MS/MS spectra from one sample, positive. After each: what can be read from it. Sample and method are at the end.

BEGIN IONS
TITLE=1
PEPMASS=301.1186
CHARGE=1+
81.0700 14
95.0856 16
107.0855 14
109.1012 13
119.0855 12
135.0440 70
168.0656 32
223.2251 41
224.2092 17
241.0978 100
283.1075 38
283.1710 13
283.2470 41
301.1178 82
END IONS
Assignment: Composition C16H17N2O4+; not identified further. RT = 462 s.
Annotated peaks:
- 81.0700: C6H9+
- 95.0856: C7H11+
- 107.0855: C8H11+
- 109.1012: C8H13+
- 119.0855: C9H11+
- 135.0440: C8H7O2+
- 168.0656: C8H10NO3+
- 241.0978: C14H13N2O2+ (C2H4O2 lost)
- 283.1075: C16H15N2O3+ (H2O lost)
- 301.1178: C16H17N2O4+ precursor

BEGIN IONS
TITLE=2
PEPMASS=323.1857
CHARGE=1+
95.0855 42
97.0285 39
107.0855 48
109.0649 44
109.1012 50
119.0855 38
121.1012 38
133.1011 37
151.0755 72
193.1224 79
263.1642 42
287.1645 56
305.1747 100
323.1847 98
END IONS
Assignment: Composition C18H27O5+; not identified further. RT = 457 s.
Annotated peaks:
- 95.0855: C7H11+
- 97.0285: C5H5O2+
- 107.0855: C8H11+
- 109.0649: C7H9O+
- 109.1012: C8H13+
- 119.0855: C9H11+
- 151.0755: C9H11O2+
- 193.1224: C12H17O2+
- 263.1642: C16H23O3+ (C2H4O2 lost)
- 287.1645: C18H23O3+ (2 H2O lost)
- 305.1747: C18H25O4+ (H2O lost)
- 323.1847: C18H27O5+ precursor

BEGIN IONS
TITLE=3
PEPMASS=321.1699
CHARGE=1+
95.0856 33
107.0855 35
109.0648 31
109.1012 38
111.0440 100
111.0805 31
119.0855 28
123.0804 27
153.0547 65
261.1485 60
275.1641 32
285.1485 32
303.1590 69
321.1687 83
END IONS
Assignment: Likely formula C18H24O5 ([M+H]+, ion C18H25O5+). RT = 443 s.
Annotated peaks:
- 95.0856: C7H11+
- 107.0855: C8H11+
- 109.0648: C7H9O+
- 109.1012: C8H13+
- 111.0440: C6H7O2+
- 111.0805: C7H11O+
- 119.0855: C9H11+
- 123.0804: C8H11O+
- 153.0547: C8H9O3+
- 261.1485: C16H21O3+ (C2H4O2 lost)
- 275.1641: C17H23O3+ (CH2O2 lost)
- 285.1485: C18H21O3+ (2 H2O lost)
- 303.1590: C18H23O4+ (H2O lost)
- 321.1687: C18H25O5+ precursor

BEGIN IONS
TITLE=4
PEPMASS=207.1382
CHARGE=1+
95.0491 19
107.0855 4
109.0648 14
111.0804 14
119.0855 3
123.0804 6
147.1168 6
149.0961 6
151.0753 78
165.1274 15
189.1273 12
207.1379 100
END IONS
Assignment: Composition C13H19O2+; not identified further. RT = 446 s.
Annotated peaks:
- 95.0491: C6H7O+
- 107.0855: C8H11+
- 109.0648: C7H9O+ (C6H10O lost)
- 111.0804: C7H11O+ (C6H8O lost)
- 119.0855: C9H11+ (C4H8O2 lost)
- 123.0804: C8H11O+ (C5H8O lost)
- 147.1168: C11H15+ (C2H4O2 lost)
- 149.0961: C10H13O+ (C3H6O lost)
- 151.0753: C9H11O2+ (C4H8 lost)
- 165.1274: C11H17O+ (C2H2O lost)
- 189.1273: C13H17O+ (H2O lost)
- 207.1379: C13H19O2+ precursor

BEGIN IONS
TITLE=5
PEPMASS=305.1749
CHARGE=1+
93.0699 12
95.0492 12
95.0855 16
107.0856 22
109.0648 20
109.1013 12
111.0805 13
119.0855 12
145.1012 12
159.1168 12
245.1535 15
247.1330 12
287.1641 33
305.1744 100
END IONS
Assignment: Composition C18H25O4+; not identified further. RT = 464 s.
Annotated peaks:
- 93.0699: C7H9+
- 95.0492: C6H7O+
- 95.0855: C7H11+
- 107.0856: C8H11+
- 109.0648: C7H9O+
- 109.1013: C8H13+
- 111.0805: C7H11O+
- 119.0855: C9H11+
- 145.1012: C11H13+
- 159.1168: C12H15+
- 245.1535: C16H21O2+ (C2H4O2 lost)
- 247.1330: C15H19O3+ (C3H6O lost)
- 287.1641: C18H23O3+ (H2O lost)
- 305.1744: C18H25O4+ precursor

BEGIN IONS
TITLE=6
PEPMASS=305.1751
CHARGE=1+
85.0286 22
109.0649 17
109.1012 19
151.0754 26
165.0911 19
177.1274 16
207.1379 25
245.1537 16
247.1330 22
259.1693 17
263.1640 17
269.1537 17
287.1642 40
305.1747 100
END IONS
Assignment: Composition C18H25O4+; not identified further. RT = 458 s.
Annotated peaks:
- 85.0286: C4H5O2+
- 109.0649: C7H9O+
- 109.1012: C8H13+
- 151.0754: C9H11O2+
- 165.0911: C10H13O2+
- 177.1274: C12H17O+
- 207.1379: C13H19O2+ (C5H6O2 lost)
- 245.1537: C16H21O2+ (C2H4O2 lost)
- 247.1330: C15H19O3+ (C3H6O lost)
- 259.1693: C17H23O2+ (CH2O2 lost)
- 263.1640: C16H23O3+ (C2H2O lost)
- 269.1537: C18H21O2+ (2 H2O lost)
- 287.1642: C18H23O3+ (H2O lost)
- 305.1747: C18H25O4+ precursor

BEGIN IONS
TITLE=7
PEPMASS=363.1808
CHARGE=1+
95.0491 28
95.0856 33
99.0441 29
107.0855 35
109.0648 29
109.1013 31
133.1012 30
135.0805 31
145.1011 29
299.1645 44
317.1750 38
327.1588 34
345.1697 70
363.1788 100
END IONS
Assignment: Likely formula C20H26O6 ([M+H]+, ion C20H27O6+). RT = 451 s.
Annotated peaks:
- 95.0491: C6H7O+
- 95.0856: C7H11+
- 99.0441: C5H7O2+
- 107.0855: C8H11+
- 109.0648: C7H9O+
- 109.1013: C8H13+
- 135.0805: C9H11O+
- 145.1011: C11H13+
- 299.1645: C19H23O3+ (CH2O2 + H2O lost)
- 317.1750: C19H25O4+ (CH2O2 lost)
- 327.1588: C20H23O4+ (2 H2O lost)
- 345.1697: C20H25O5+ (H2O lost)
- 363.1788: C20H27O6+ precursor

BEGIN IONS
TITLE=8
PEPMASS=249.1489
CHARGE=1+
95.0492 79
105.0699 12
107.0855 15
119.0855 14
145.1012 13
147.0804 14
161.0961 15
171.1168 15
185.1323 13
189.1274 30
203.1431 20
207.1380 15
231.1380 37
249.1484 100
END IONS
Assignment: Composition C15H21O3+; not identified further. RT = 460 s.
Annotated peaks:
- 95.0492: C6H7O+
- 105.0699: C8H9+
- 107.0855: C8H11+
- 119.0855: C9H11+
- 145.1012: C11H13+
- 147.0804: C10H11O+
- 161.0961: C11H13O+ (C4H8O2 lost)
- 171.1168: C13H15+ (C2H6O3 lost)
- 185.1323: C14H17+ (CH2O2 + H2O lost)
- 189.1274: C13H17O+ (C2H4O2 lost)
- 203.1431: C14H19O+ (CH2O2 lost)
- 207.1380: C13H19O2+ (C2H2O lost)
- 231.1380: C15H19O2+ (H2O lost)
- 249.1484: C15H21O3+ precursor

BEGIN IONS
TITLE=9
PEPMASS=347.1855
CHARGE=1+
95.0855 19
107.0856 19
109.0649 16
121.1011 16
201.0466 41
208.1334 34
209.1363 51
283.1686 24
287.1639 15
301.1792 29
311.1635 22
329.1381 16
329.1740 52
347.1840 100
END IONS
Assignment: Composition C20H27O5+; not identified further. RT = 454 s.
Annotated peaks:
- 95.0855: C7H11+
- 107.0856: C8H11+
- 109.0649: C7H9O+
- 283.1686: C19H23O2+ (CH2O2 + H2O lost)
- 287.1639: C18H23O3+ (C2H4O2 lost)
- 301.1792: C19H25O3+ (CH2O2 lost)
- 311.1635: C20H23O3+ (2 H2O lost)
- 329.1740: C20H25O4+ (H2O lost)
- 347.1840: C20H27O5+ precursor

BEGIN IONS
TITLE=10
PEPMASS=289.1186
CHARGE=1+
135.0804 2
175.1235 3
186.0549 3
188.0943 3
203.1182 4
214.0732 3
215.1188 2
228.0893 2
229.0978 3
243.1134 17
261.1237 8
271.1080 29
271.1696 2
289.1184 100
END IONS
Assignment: Likely formula C15H16N2O4 ([M+H]+, ion C15H17N2O4+). RT = 458 s.
Annotated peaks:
- 135.0804: C9H11O+
- 175.1235: C11H15N2+
- 186.0549: C11H8NO2+
- 188.0943: C11H12N2O+•
- 203.1182: C12H15N2O+ (C3H2O3 lost)
- 215.1188: C13H15N2O+ (C2H2O3 lost)
- 229.0978: C13H13N2O2+ (C2H4O2 lost)
- 243.1134: C14H15N2O2+ (CH2O2 lost)
- 261.1237: C14H17N2O3+ (CO lost)
- 271.1080: C15H15N2O3+ (H2O lost)
- 289.1184: C15H17N2O4+ precursor

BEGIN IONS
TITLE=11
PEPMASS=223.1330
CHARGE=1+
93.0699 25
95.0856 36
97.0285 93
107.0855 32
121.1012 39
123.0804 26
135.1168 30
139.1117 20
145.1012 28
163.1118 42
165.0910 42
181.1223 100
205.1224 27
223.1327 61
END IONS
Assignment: Composition C13H19O3+; not identified further. RT = 465 s.
Annotated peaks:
- 93.0699: C7H9+
- 95.0856: C7H11+
- 97.0285: C5H5O2+
- 107.0855: C8H11+
- 123.0804: C8H11O+
- 135.1168: C10H15+ (C3H4O3 lost)
- 139.1117: C9H15O+ (C4H4O2 lost)
- 145.1012: C11H13+ (C2H6O3 lost)
- 163.1118: C11H15O+ (C2H4O2 lost)
- 165.0910: C10H13O2+ (C3H6O lost)
- 181.1223: C11H17O2+ (C2H2O lost)
- 205.1224: C13H17O2+ (H2O lost)
- 223.1327: C13H19O3+ precursor

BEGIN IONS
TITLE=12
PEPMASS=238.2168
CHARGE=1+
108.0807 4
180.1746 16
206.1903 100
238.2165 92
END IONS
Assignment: Composition C15H28NO+; not identified further. RT = 452 s.
Annotated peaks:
- 108.0807: C7H10N+
- 180.1746: C12H22N+ (C3H6O lost)
- 206.1903: C14H24N+ (CH4O lost)
- 238.2165: C15H28NO+ precursor

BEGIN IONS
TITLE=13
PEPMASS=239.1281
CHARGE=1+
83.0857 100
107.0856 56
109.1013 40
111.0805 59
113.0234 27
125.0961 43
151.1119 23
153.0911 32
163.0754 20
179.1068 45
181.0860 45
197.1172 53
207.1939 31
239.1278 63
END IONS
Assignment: Composition C13H19O4+; not identified further. RT = 446 s.
Annotated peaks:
- 83.0857: C6H11+
- 107.0856: C8H11+
- 109.1013: C8H13+
- 111.0805: C7H11O+
- 113.0234: C5H5O3+
- 125.0961: C8H13O+
- 151.1119: C10H15O+ (C3H4O3 lost)
- 153.0911: C9H13O2+ (C4H6O2 lost)
- 163.0754: C10H11O2+ (C3H8O2 lost)
- 179.1068: C11H15O2+ (C2H4O2 lost)
- 181.0860: C10H13O3+ (C3H6O lost)
- 197.1172: C11H17O3+ (C2H2O lost)
- 239.1278: C13H19O4+ precursor

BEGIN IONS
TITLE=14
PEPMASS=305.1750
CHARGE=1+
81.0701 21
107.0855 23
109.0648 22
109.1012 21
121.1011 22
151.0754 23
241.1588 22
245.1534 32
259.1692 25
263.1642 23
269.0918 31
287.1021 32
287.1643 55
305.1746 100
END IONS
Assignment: Composition C18H25O4+; not identified further. RT = 452 s.
Annotated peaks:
- 81.0701: C6H9+
- 107.0855: C8H11+
- 109.0648: C7H9O+
- 109.1012: C8H13+
- 151.0754: C9H11O2+
- 241.1588: C17H21O+ (CH2O2 + H2O lost)
- 245.1534: C16H21O2+ (C2H4O2 lost)
- 259.1692: C17H23O2+ (CH2O2 lost)
- 263.1642: C16H23O3+ (C2H2O lost)
- 287.1643: C18H23O3+ (H2O lost)
- 305.1746: C18H25O4+ precursor

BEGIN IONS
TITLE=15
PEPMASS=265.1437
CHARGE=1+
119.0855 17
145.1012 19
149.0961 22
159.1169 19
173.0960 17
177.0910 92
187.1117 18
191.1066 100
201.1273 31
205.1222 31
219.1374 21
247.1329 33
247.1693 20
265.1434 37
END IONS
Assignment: Composition C15H21O4+; not identified further. RT = 463 s.
Annotated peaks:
- 119.0855: C9H11+
- 145.1012: C11H13+
- 149.0961: C10H13O+
- 159.1169: C12H15+
- 173.0960: C12H13O+ (C3H8O3 lost)
- 177.0910: C11H13O2+ (C4H8O2 lost)
- 187.1117: C13H15O+ (C2H6O3 lost)
- 191.1066: C12H15O2+ (C3H6O2 lost)
- 201.1273: C14H17O+ (CH2O2 + H2O lost)
- 205.1222: C13H17O2+ (C2H4O2 lost)
- 219.1374: C14H19O2+ (CH2O2 lost)
- 247.1329: C15H19O3+ (H2O lost)
- 265.1434: C15H21O4+ precursor

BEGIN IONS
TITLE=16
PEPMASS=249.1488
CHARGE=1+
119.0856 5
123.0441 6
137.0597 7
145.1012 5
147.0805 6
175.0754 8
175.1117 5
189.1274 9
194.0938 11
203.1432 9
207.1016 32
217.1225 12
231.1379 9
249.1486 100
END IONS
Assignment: Composition C15H21O3+; not identified further. RT = 455 s.
Annotated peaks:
- 119.0856: C9H11+
- 123.0441: C7H7O2+
- 137.0597: C8H9O2+
- 145.1012: C11H13+
- 147.0805: C10H11O+
- 175.0754: C11H11O2+ (C4H10O lost)
- 175.1117: C12H15O+ (C3H6O2 lost)
- 189.1274: C13H17O+ (C2H4O2 lost)
- 194.0938: C11H14O3+•
- 203.1432: C14H19O+ (CH2O2 lost)
- 207.1016: C12H15O3+ (C3H6 lost)
- 217.1225: C14H17O2+ (CH4O lost)
- 231.1379: C15H19O2+ (H2O lost)
- 249.1486: C15H21O3+ precursor

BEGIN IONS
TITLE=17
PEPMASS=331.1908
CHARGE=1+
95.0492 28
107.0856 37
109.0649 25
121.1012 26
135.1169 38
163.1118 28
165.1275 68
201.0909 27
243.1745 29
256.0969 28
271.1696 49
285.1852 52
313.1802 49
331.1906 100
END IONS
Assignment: Composition C20H27O4+; not identified further. RT = 459 s.
Annotated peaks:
- 95.0492: C6H7O+
- 107.0856: C8H11+
- 109.0649: C7H9O+
- 135.1169: C10H15+
- 163.1118: C11H15O+
- 165.1275: C11H17O+
- 201.0909: C13H13O2+
- 243.1745: C17H23O+ (C3H4O3 lost)
- 271.1696: C18H23O2+ (C2H4O2 lost)
- 285.1852: C19H25O2+ (CH2O2 lost)
- 313.1802: C20H25O3+ (H2O lost)
- 331.1906: C20H27O4+ precursor

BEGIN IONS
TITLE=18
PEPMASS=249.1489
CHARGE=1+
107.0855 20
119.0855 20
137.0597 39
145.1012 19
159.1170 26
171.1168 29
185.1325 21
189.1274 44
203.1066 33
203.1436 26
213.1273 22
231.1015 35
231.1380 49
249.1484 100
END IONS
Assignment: Composition C15H21O3+; not identified further. RT = 447 s.
Annotated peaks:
- 107.0855: C8H11+
- 119.0855: C9H11+
- 137.0597: C8H9O2+
- 145.1012: C11H13+
- 159.1170: C12H15+ (C3H6O3 lost)
- 171.1168: C13H15+ (C2H6O3 lost)
- 185.1325: C14H17+ (CH2O2 + H2O lost)
- 189.1274: C13H17O+ (C2H4O2 lost)
- 203.1066: C13H15O2+ (C2H6O lost)
- 203.1436: C14H19O+ (CH2O2 lost)
- 213.1273: C15H17O+ (2 H2O lost)
- 231.1380: C15H19O2+ (H2O lost)
- 249.1484: C15H21O3+ precursor

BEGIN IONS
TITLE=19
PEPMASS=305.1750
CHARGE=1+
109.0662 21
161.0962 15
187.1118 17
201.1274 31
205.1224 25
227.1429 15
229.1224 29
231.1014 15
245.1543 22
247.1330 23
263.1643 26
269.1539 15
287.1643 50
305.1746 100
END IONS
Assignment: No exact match. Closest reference: parthenolide, C=C1C(=O)OC2C1CCC(C)=CCCC1(C)OC21 ([M+H]+ 249.1485), shifted by +56.0262 (+C3H4O). Ion C18H25O4+, neutral C18H24O4. The formula is firmer than the structure. RT = 446 s.
Annotated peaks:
- 161.0962: C11H13O+
- 187.1118: C13H15O+
- 201.1274: C14H17O+
- 227.1429: C16H19O+ (C2H6O3 lost)
- 229.1224: C15H17O2+ (C3H8O2 lost)
- 231.1014: C14H15O3+ (C4H10O lost)
- 245.1543: C16H21O2+ (C2H4O2 lost)
- 247.1330: C15H19O3+ (C3H6O lost)
- 269.1539: C18H21O2+ (2 H2O lost)
- 287.1643: C18H23O3+ (H2O lost)
- 305.1746: C18H25O4+ precursor

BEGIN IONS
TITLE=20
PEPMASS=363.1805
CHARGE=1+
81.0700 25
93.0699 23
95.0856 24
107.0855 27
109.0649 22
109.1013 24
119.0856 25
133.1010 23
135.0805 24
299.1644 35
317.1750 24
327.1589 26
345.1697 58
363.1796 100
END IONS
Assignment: Likely formula C20H26O6 ([M+H]+, ion C20H27O6+). RT = 443 s.
Annotated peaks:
- 81.0700: C6H9+
- 93.0699: C7H9+
- 95.0856: C7H11+
- 107.0855: C8H11+
- 109.0649: C7H9O+
- 109.1013: C8H13+
- 119.0856: C9H11+
- 135.0805: C9H11O+
- 299.1644: C19H23O3+ (CH2O2 + H2O lost)
- 317.1750: C19H25O4+ (CH2O2 lost)
- 327.1589: C20H23O4+ (2 H2O lost)
- 345.1697: C20H25O5+ (H2O lost)
- 363.1796: C20H27O6+ precursor

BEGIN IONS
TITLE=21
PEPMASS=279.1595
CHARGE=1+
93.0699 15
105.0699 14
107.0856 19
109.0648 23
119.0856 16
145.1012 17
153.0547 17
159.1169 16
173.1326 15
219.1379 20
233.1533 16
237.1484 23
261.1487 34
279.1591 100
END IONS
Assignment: Level 3: related to the [M+H-2H2O]+ ion of Dihydroartemisinin, CC1CCC2C(C)C(O)OC3OC4(C)CCC1C32OO4, with +CH2O (+30.0106 Da). That gives C16H23O4+. The scaffold is a hypothesis. RT = 450 s.
Annotated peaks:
- 93.0699: C7H9+
- 105.0699: C8H9+
- 107.0856: C8H11+
- 109.0648: C7H9O+
- 119.0856: C9H11+
- 145.1012: C11H13+
- 219.1379: C14H19O2+ (C2H4O2 lost)
- 233.1533: C15H21O2+ (CH2O2 lost)
- 261.1487: C16H21O3+ (H2O lost)
- 279.1591: C16H23O4+ precursor

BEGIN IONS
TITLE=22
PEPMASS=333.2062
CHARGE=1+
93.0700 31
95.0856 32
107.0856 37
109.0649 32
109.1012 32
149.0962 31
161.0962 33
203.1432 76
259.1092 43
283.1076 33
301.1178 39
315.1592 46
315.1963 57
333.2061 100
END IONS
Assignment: Composition C20H29O4+; not identified further. RT = 455 s.
Annotated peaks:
- 93.0700: C7H9+
- 95.0856: C7H11+
- 107.0856: C8H11+
- 109.0649: C7H9O+
- 109.1012: C8H13+
- 149.0962: C10H13O+
- 161.0962: C11H13O+
- 203.1432: C14H19O+
- 315.1963: C20H27O3+ (H2O lost)
- 333.2061: C20H29O4+ precursor

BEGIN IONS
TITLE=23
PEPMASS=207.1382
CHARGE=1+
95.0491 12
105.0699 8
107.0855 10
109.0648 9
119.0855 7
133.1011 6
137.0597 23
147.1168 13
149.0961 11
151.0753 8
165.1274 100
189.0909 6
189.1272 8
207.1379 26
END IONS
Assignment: Composition C13H19O2+; not identified further. RT = 464 s.
Annotated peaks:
- 95.0491: C6H7O+
- 105.0699: C8H9+
- 107.0855: C8H11+
- 109.0648: C7H9O+ (C6H10O lost)
- 119.0855: C9H11+ (C4H8O2 lost)
- 137.0597: C8H9O2+ (C5H10 lost)
- 147.1168: C11H15+ (C2H4O2 lost)
- 149.0961: C10H13O+ (C3H6O lost)
- 151.0753: C9H11O2+ (C4H8 lost)
- 165.1274: C11H17O+ (C2H2O lost)
- 189.1272: C13H17O+ (H2O lost)
- 207.1379: C13H19O2+ precursor

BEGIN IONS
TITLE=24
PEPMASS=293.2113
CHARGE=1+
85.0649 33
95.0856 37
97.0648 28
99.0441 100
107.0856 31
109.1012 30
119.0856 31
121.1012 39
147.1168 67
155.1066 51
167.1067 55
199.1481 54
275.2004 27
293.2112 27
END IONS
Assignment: Composition C18H29O3+; not identified further. RT = 463 s.
Annotated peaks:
- 85.0649: C5H9O+
- 95.0856: C7H11+
- 97.0648: C6H9O+
- 99.0441: C5H7O2+
- 107.0856: C8H11+
- 109.1012: C8H13+
- 119.0856: C9H11+
- 147.1168: C11H15+
- 155.1066: C9H15O2+
- 167.1067: C10H15O2+
- 199.1481: C15H19+ (C3H10O3 lost)
- 275.2004: C18H27O2+ (H2O lost)
- 293.2112: C18H29O3+ precursor

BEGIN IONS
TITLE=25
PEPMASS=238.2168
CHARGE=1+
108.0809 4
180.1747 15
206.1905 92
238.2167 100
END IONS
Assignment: Composition C15H28NO+; not identified further. RT = 458 s.
Annotated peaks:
- 108.0809: C7H10N+
- 180.1747: C12H22N+ (C3H6O lost)
- 206.1905: C14H24N+ (CH4O lost)
- 238.2167: C15H28NO+ precursor

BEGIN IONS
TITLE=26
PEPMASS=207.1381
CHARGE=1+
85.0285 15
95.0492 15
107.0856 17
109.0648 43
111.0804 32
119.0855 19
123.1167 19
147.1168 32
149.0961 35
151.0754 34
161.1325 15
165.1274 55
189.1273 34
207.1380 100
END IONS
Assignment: Composition C13H19O2+; not identified further. RT = 453 s.
Annotated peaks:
- 85.0285: C4H5O2+
- 95.0492: C6H7O+
- 107.0856: C8H11+
- 109.0648: C7H9O+ (C6H10O lost)
- 111.0804: C7H11O+ (C6H8O lost)
- 119.0855: C9H11+ (C4H8O2 lost)
- 123.1167: C9H15+ (C4H4O2 lost)
- 147.1168: C11H15+ (C2H4O2 lost)
- 149.0961: C10H13O+ (C3H6O lost)
- 151.0754: C9H11O2+ (C4H8 lost)
- 161.1325: C12H17+ (CH2O2 lost)
- 165.1274: C11H17O+ (C2H2O lost)
- 189.1273: C13H17O+ (H2O lost)
- 207.1380: C13H19O2+ precursor

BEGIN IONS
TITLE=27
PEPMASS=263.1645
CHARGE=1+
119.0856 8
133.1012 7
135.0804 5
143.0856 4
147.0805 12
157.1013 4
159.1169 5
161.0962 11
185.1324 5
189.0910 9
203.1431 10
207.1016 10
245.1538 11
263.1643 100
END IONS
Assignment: Composition C16H23O3+; not identified further. RT = 456 s.
Annotated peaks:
- 119.0856: C9H11+
- 135.0804: C9H11O+
- 143.0856: C11H11+
- 147.0805: C10H11O+
- 157.1013: C12H13+
- 159.1169: C12H15+
- 161.0962: C11H13O+
- 185.1324: C14H17+ (C2H6O3 lost)
- 189.0910: C12H13O2+ (C4H10O lost)
- 203.1431: C14H19O+ (C2H4O2 lost)
- 207.1016: C12H15O3+ (C4H8 lost)
- 245.1538: C16H21O2+ (H2O lost)
- 263.1643: C16H23O3+ precursor

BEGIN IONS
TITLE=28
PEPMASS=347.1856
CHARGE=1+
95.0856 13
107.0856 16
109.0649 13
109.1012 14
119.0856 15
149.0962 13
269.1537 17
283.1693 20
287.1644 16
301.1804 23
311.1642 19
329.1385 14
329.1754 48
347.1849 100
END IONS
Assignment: Composition C20H27O5+; not identified further. RT = 442 s.
Annotated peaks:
- 95.0856: C7H11+
- 107.0856: C8H11+
- 109.0649: C7H9O+
- 109.1012: C8H13+
- 119.0856: C9H11+
- 149.0962: C10H13O+
- 269.1537: C18H21O2+ (C2H6O3 lost)
- 283.1693: C19H23O2+ (CH2O2 + H2O lost)
- 287.1644: C18H23O3+ (C2H4O2 lost)
- 301.1804: C19H25O3+ (CH2O2 lost)
- 311.1642: C20H23O3+ (2 H2O lost)
- 329.1754: C20H25O4+ (H2O lost)
- 347.1849: C20H27O5+ precursor

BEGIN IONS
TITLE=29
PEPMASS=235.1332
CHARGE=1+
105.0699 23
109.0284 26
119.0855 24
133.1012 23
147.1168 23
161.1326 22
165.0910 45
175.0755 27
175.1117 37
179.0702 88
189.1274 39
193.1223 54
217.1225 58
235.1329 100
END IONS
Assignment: Composition C14H19O3+; not identified further. RT = 451 s.
Annotated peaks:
- 105.0699: C8H9+
- 109.0284: C6H5O2+
- 119.0855: C9H11+
- 147.1168: C11H15+ (C3H4O3 lost)
- 161.1326: C12H17+ (C2H2O3 lost)
- 165.0910: C10H13O2+ (C4H6O lost)
- 175.0755: C11H11O2+ (C3H8O lost)
- 175.1117: C12H15O+ (C2H4O2 lost)
- 179.0702: C10H11O3+ (C4H8 lost)
- 189.1274: C13H17O+ (CH2O2 lost)
- 193.1223: C12H17O2+ (C2H2O lost)
- 217.1225: C14H17O2+ (H2O lost)
- 235.1329: C14H19O3+ precursor

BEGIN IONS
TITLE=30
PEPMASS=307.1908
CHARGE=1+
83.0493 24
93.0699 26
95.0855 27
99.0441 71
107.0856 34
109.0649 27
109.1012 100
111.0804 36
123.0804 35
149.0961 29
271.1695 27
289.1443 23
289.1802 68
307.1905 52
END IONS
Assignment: Composition C18H27O4+; not identified further. RT = 452 s.
Annotated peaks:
- 83.0493: C5H7O+
- 93.0699: C7H9+
- 95.0855: C7H11+
- 99.0441: C5H7O2+
- 107.0856: C8H11+
- 109.0649: C7H9O+
- 109.1012: C8H13+
- 111.0804: C7H11O+
- 123.0804: C8H11O+
- 149.0961: C10H13O+
- 271.1695: C18H23O2+ (2 H2O lost)
- 289.1802: C18H25O3+ (H2O lost)
- 307.1905: C18H27O4+ precursor

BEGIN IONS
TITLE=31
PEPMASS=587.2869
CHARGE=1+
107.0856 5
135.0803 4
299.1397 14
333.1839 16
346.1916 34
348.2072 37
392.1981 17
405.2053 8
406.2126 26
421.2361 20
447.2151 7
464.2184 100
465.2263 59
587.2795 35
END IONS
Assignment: Likely formula C33H38N4O6 ([M+H]+, ion C33H39N4O6+). Class: Tetrapyrroles and derivatives. RT = 447 s.
Candidates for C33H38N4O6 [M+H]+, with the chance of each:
- 0.46 C=CC1=C(C)C(Cc2[nH]c(C=c3[nH]c(=CC4=NC(=O)C(C)C4=CC)c(C)c3CCC(=O)O)c(CCC(=O)O)c2C)NC1=O
- 0.54 something else
Annotated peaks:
- 107.0856: C8H11+
- 135.0803: C9H11O+
- 299.1397: C17H19N2O3+
- 346.1916: C22H24N3O+
- 348.2072: C22H26N3O+
- 405.2053: C26H29O4+
- 406.2126: C24H28N3O3+
- 464.2184: C26H30N3O5+
- 465.2263: C28H33O6+
- 587.2795: C33H39N4O6+ precursor

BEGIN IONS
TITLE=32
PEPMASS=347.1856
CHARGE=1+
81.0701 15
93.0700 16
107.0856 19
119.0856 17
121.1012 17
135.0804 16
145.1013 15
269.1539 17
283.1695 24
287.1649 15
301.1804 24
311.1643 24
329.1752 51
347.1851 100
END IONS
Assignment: Composition C20H27O5+; not identified further. RT = 461 s.
Annotated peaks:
- 81.0701: C6H9+
- 93.0700: C7H9+
- 107.0856: C8H11+
- 119.0856: C9H11+
- 135.0804: C9H11O+
- 145.1013: C11H13+
- 269.1539: C18H21O2+ (C2H6O3 lost)
- 283.1695: C19H23O2+ (CH2O2 + H2O lost)
- 287.1649: C18H23O3+ (C2H4O2 lost)
- 301.1804: C19H25O3+ (CH2O2 lost)
- 311.1643: C20H23O3+ (2 H2O lost)
- 329.1752: C20H25O4+ (H2O lost)
- 347.1851: C20H27O5+ precursor

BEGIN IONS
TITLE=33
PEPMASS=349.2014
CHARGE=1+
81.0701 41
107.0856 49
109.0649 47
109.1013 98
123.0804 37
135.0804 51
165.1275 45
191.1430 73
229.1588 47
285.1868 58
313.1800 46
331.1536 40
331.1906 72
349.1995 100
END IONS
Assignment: Composition C20H29O5+; not identified further. RT = 448 s.
Annotated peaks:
- 81.0701: C6H9+
- 107.0856: C8H11+
- 109.0649: C7H9O+
- 109.1013: C8H13+
- 123.0804: C8H11O+
- 135.0804: C9H11O+
- 165.1275: C11H17O+
- 191.1430: C13H19O+
- 229.1588: C16H21O+
- 313.1800: C20H25O3+ (2 H2O lost)
- 331.1906: C20H27O4+ (H2O lost)
- 349.1995: C20H29O5+ precursor

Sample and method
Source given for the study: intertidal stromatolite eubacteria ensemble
Instrument: Q Exactive
Extract: methanol (100%)
Setting: stromatolite barrage pool
Site: S8
Method: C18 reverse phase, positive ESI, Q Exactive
Material: pool water (dissolved organic matter)
Dataset: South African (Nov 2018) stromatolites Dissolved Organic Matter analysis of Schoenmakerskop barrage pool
